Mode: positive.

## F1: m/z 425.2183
84.0447 <198> [C4H6NO+] 97.1013 <130> [C7H13+] 101.0712 <172> [C4H9N2O+] 121.0650 <153> [C8H9O+] 125.0964 <262> [C8H13O+] 129.0661 <330> [C5H9N2O2+] 130.0502 <999> [C5H8NO3+] 147.0767 <436> [C5H11N2O3+] 249.1112 <242> [C12H15N3O3+•] 249.1467 <195> [C13H19N3O2+•] 265.1226 <568> [C18H17O2+] 271.1658 <309> [C13H23N2O4+] 283.0960 <132> 283.1333 <800> [C18H19O3+] 333.1490 <127> 350.1756 <436> [C22H24NO3+ loss of CH5N3O] 389.2122 <107> 425.2151 <160> [C23H29N4O4+ precursor]
Interpretation: The ion is C23H29N4O4+. Another ion of the same compound would help confirm this. Collision energy 30.

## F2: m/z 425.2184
101.0710 <70> [C4H9N2O+] 125.0961 <72> [C8H13O+] 129.0662 <141> [C5H9N2O2+] 130.0502 <208> [C5H8NO3+] 147.0766 <113> [C5H11N2O3+] 249.0758 <44> 249.1120 <122> [C14H17O4+] 254.1390 <123> [C13H20NO4+] 271.1656 <999> [C13H23N2O4+] 272.1690 <90> 290.1390 <99> [C16H20NO4+] 425.2154 <122> [C23H29N4O4+ precursor]
Interpretation: The ion is C23H29N4O4+. Another ion of the same compound would help confirm this. Collision energy 15.

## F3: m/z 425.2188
101.0711 <111> [C4H9N2O+] 121.0650 <94> [C8H9O+] 125.0966 <159> [C8H13O+] 129.0662 <282> [C5H9N2O2+] 130.0502 <476> [C5H8NO3+] 147.0768 <282> [C5H11N2O3+] 249.1113 <259> [C12H15N3O3+•] 249.1473 <102> [C13H19N3O2+•] 254.1390 <134> [C13H20NO4+] 265.1229 <85> [C18H17O2+] 271.1658 <999> [C13H23N2O4+] 272.1695 <82> 283.0955 <111> [C15H13N3O3+•] 283.1335 <67> [C18H19O3+] 284.0938 <102> 290.1389 <97> [C16H20NO4+] 350.1762 <276> [C22H24NO3+ loss of CH5N3O] 425.2155 <238> [C23H29N4O4+ precursor]
Interpretation: The ion is C23H29N4O4+. Another ion of the same compound would help confirm this. Collision energy 20.

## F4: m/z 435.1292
85.0286 <65> [C4H5O2+] 113.0236 <57> [C5H5O3+] 135.0442 <57> [C8H7O2+] 141.0187 <118> [C6H5O4+] 199.0755 <45> [C13H11O2+] 227.0706 <55> [C14H11O3+] 259.0584 <44> 259.0967 <999> [C15H15O4+] 259.1445 <62> 283.0963 <45> [C17H15O4+] 315.1296 <52>
Interpretation: C21H23O10+; most likely C21H22O10 as [M+H]+. No structure assigned. Collision energy 25.
Chance of each structure for C21H22O10 [M+H]+: COc1ccc(C=Cc2cc(O)cc(O)c2)cc1OC1OC(C(=O)O)C(O)C(O)C1O: 0.10; COc1ccc(C=Cc2cc(O)cc(OC3OC(C(=O)O)C(O)C(O)C3O)c2)cc1O: 0.06; not listed: 0.84

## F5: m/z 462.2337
85.0287 <999> [C4H5O2+] 97.0285 <46> [C5H5O2+] 97.1011 <81> [C7H13+] 125.0958 <49> [C8H13O+] 141.0182 <60> [C6H5O4+] 178.2288 <82> 227.1281 <458> [C12H19O4+] 243.0496 <100> [C10H11O7+] 261.0612 <67> [C10H13O8+] 286.1075 <97> 286.1443 <49> 350.8274 <44> 353.3188 <47> 450.5226 <42> 462.2346 <699> [C21H36NO10+ precursor]
Interpretation: The ion is C21H36NO10+. Likely class: Fatty Acyls. Collision energy 30.

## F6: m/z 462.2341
65.0838 <25> 85.0288 <387> [C4H5O2+] 114.0662 <24> 159.0288 <28> [C6H7O5+] 203.0707 <32> [C12H11O3+] 222.9814 <23> 227.1283 <268> [C12H19O4+] 243.0509 <30> [C10H11O7+] 261.0609 <72> [C10H13O8+] 286.1079 <60> 286.2014 <38> [C15H28NO4+] 287.1259 <71> 344.3123 <22> 380.7792 <25> 403.1608 <24> [C18H27O10+ loss of C3H9N] 404.4249 <25> 444.2229 <35> [C21H34NO9+ loss of H2O] 462.2342 <999> [C21H36NO10+ precursor]
Interpretation: The ion is C21H36NO10+. Likely class: Fatty Acyls. Collision energy 25.

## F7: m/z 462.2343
85.0287 <999> [C4H5O2+] 97.1013 <67> [C7H13+] 227.1281 <369> [C12H19O4+] 243.0508 <56> [C10H11O7+] 261.0610 <93> [C10H13O8+] 286.2023 <57> [C15H28NO4+] 462.2343 <578> [C21H36NO10+ precursor]
Interpretation: The ion is C21H36NO10+. Likely class: Fatty Acyls. Collision energy 30.

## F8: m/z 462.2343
85.0287 <999> [C4H5O2+] 97.1013 <84> [C7H13+] 125.0961 <42> [C8H13O+] 222.1282 <122> [C16H16N+] 224.1440 <53> [C16H18N+] 226.1227 <121> [C15H16NO+] 227.1282 <411> [C12H19O4+] 261.0613 <53> [C10H13O8+] 268.1336 <58> 286.1434 <49> 286.2020 <72> [C15H28NO4+] 287.1264 <41> 462.2340 <666> [C21H36NO10+ precursor]
Interpretation: The ion is C21H36NO10+. Likely class: Fatty Acyls. Collision energy 30.

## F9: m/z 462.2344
85.0287 <999> [C4H5O2+] 97.1015 <64> [C7H13+] 159.0294 <47> [C6H7O5+] 227.1281 <403> [C12H19O4+] 261.0608 <103> [C10H13O8+] 286.1081 <48> 286.2018 <73> [C15H28NO4+] 287.1266 <70> 462.2344 <638> [C21H36NO10+ precursor]
Interpretation: The ion is C21H36NO10+. Collision energy 30.

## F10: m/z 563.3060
151.0479 <55> [C5H8N2NaO2+] 169.0586 <105> [C5H10N2NaO3+] 276.1212 <136> [C13H19NNaO4+] 293.1475 <999> [C13H22N2NaO4+] 335.1814 <107> [C14H27N2O7+] 391.2451 <43>
Interpretation: The ion is C26H44N4NaO8+. Likely class: Carboxylic acids and derivatives. Collision energy 40.

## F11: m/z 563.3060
152.0319 <64> [C5H7NNaO3+] 169.0586 <100> [C5H10N2NaO3+] 276.1211 <110> [C13H19NNaO4+] 293.1476 <999> [C13H22N2NaO4+] 335.1821 <81> [C14H27N2O7+]
Interpretation: The ion is C26H44N4NaO8+. Likely class: Carboxylic acids and derivatives. Collision energy 40.

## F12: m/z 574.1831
145.8462 <60> 178.2247 <57> 182.0494 <64> 198.0727 <50> [C4H12N3O6+] 248.0964 <60> 266.1076 <999> [C11H16N5OS+] 269.9398 <44> 398.1500 <247> [C16H24N5O5S+] 398.1926 <51> [C18H28N3O7+] 442.1398 <467> [C17H24N5O7S+] 500.6578 <47> 574.1827 <127> [C22H32N5O11S+ precursor]
Interpretation: C22H32N5O11S+; most likely C22H31N5O11S as [M+H]+. No structure assigned. Likely class: Purine nucleosides. Collision energy 25.

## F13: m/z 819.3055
159.1172 <59> [C12H15+] 287.1258 <55> [C15H20NaO4+] 318.0528 <46> 361.1129 <169> [C15H21O10+] 377.0910 <74> 421.1478 <999> [C19H26NaO9+]
Interpretation: C38H52NaO18+; most likely C19H26O9 as [2M+Na]+. No structure assigned. Another ion of the same compound would help confirm this. Collision energy 20.

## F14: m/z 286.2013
51.9399 <53> 55.0542 <114> [C4H7+] 56.9649 <270> 57.0334 <46> [C3H5O+] 60.0807 <44> [C3H10N+] 79.0541 <47> [C6H7+] 84.9599 <145> 85.0285 <999> [C4H5O2+] 102.9699 <41> 105.0699 <52> [C8H9+] 141.0697 <42> [C11H9+] 181.0646 <43> 188.8959 <57> 206.9064 <47> 216.8900 <46>
Interpretation: The ion is C15H28NO4+. Likely class: Fatty Acyls. Collision energy 60.

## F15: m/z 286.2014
51.9399 <43> 55.0544 <91> [C4H7+] 56.9649 <122> 57.0335 <44> [C3H5O+] 60.0807 <52> [C3H10N+] 83.0855 <45> [C6H11+] 84.9599 <96> 85.0285 <999> [C4H5O2+] 97.1009 <57> [C7H13+] 102.9701 <46> 188.8958 <46>
Interpretation: The ion is C15H28NO4+. Collision energy 60.

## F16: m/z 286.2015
51.9399 <96> 55.0542 <120> [C4H7+] 56.9649 <275> 57.0335 <61> [C3H5O+] 60.0808 <68> [C3H10N+] 69.0699 <72> [C5H9+] 74.9308 <50> 84.9598 <170> 85.0286 <999> [C4H5O2+] 91.0542 <88> [C7H7+] 95.0490 <45> [C6H7O+] 105.0697 <60> [C8H9+] 116.9659 <47> 141.9822 <98> 178.2276 <71> 188.8955 <46> 190.9103 <48> 206.9058 <64>
Interpretation: The ion is C15H28NO4+. Likely class: Fatty Acyls. Collision energy 60.

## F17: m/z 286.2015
55.0544 <98> [C4H7+] 56.9650 <126> 57.0335 <46> [C3H5O+] 84.9596 <62> 85.0286 <999> [C4H5O2+]
Interpretation: The ion is C15H28NO4+. Likely class: Fatty Acyls. Collision energy 60.

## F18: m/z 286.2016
51.9399 <162> 55.0543 <290> [C4H7+] 55.9344 <74> 56.9649 <470> 57.0335 <64> [C3H5O+] 57.9347 <68> 60.0807 <60> [C3H10N+] 79.0541 <73> [C6H7+] 84.9595 <131> 85.0285 <999> [C4H5O2+] 91.0540 <97> [C7H7+] 95.0490 <84> [C6H7O+] 105.0696 <56> [C8H9+] 115.0539 <73> [C9H7+] 116.9661 <120> 128.0620 <73> 141.9819 <65> 206.9065 <58>
Interpretation: The ion is C15H28NO4+. Collision energy 80.

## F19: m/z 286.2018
51.9400 <110> 55.0544 <230> [C4H7+] 56.9649 <477> 57.0335 <75> [C3H5O+] 58.0651 <59> [C3H8N+] 60.0807 <59> [C3H10N+] 69.0699 <49> [C5H9+] 79.0541 <71> [C6H7+] 84.0808 <55> [C5H10N+] 84.9597 <94> 85.0286 <999> [C4H5O2+] 91.0542 <117> [C7H7+] 95.0492 <90> [C6H7O+] 105.0698 <54> [C8H9+] 115.0542 <91> [C9H7+] 116.9661 <94> 117.0697 <70> [C9H9+] 206.9067 <62>
Interpretation: The ion is C15H28NO4+. Likely class: Fatty Acyls. Collision energy 80.

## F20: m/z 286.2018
51.9399 <81> 55.0544 <257> [C4H7+] 55.9344 <85> 56.9649 <327> 57.0337 <100> [C3H5O+] 58.9326 <68> 79.0542 <54> [C6H7+] 84.0808 <77> [C5H10N+] 85.0286 <999> [C4H5O2+] 88.9686 <44> 90.9476 <73> 91.0546 <111> [C7H7+] 95.0490 <80> [C6H7O+] 115.0542 <95> [C9H7+] 116.9661 <53> 117.0697 <62> [C9H9+] 118.0651 <50> [C8H8N+] 128.0621 <44>
Interpretation: The ion is C15H28NO4+. Likely class: Fatty Acyls. Collision energy 80.

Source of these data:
Study organism: Homo sapiens
Project: Recurrent unidentified spectra of human urine (consensus spectra)
